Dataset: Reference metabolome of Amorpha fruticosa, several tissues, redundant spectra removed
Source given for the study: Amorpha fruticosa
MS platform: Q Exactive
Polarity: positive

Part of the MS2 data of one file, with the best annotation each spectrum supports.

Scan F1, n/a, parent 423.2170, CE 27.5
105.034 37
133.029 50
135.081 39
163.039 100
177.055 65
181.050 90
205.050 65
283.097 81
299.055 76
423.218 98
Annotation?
Peaks explained: 283.097 C17H15O4+, 181.050 C9H9O4+, 163.039 C9H7O3+. Ion formula probably C26H31O5+. Estimated probability 0.83.

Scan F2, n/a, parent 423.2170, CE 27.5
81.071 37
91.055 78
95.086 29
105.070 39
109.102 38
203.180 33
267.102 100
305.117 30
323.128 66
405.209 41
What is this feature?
Assigned ions: 267.102 C17H15O3+, 91.055 C7H7+. Composition C26H31O5+; not identified further. Estimated probability 0.99.

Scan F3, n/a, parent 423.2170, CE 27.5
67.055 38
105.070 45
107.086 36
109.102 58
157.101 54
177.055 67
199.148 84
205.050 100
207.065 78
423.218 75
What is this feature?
Fragment formulas: 207.065 C11H11O4+, 205.050 C11H9O4+, 199.148 C15H19+. Composition C26H31O5+; not identified further. Estimated probability 0.99.

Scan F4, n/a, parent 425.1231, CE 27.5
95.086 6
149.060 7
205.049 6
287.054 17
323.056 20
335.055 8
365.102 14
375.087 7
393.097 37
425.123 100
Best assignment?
Main product ions: 393.097 C22H17O7+, 365.102 C21H17O6+, 335.055 C19H11O6+, 323.056 C18H11O6+. Composition C23H21O8+; not identified further. Estimated probability 1.00.

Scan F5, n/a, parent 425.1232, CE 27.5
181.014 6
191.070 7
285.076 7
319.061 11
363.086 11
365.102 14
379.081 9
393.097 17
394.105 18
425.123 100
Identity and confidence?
Fragment formulas: 393.097 C22H17O7+, 365.102 C21H17O6+, 363.086 C21H15O6+, 319.061 C19H11O5+. C23H21O8+; most likely C23H20O8 as [M+H]+. No structure assigned. Estimated probability 0.84.

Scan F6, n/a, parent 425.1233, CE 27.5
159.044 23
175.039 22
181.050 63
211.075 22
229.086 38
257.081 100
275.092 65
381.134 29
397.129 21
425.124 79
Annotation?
Main product ions: 275.092 C15H15O5+, 257.081 C15H13O4+, 181.050 C9H9O4+. Composition C23H21O8+; not identified further. Estimated probability 0.99.

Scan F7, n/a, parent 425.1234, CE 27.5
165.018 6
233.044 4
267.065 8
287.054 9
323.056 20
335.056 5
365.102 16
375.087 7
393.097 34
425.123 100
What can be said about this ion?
Fragment formulas: 393.097 C22H17O7+, 365.102 C21H17O6+, 323.056 C18H11O6+. Composition C23H21O8+; not identified further. Estimated probability 1.00.

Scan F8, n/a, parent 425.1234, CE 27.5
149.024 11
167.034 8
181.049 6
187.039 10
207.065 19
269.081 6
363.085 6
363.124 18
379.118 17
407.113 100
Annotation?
Main product ions: 407.113 C23H19O7+, 363.124 C22H19O5+, 207.065 C11H11O4+. Composition C23H21O8+; not identified further. Estimated probability 1.00.
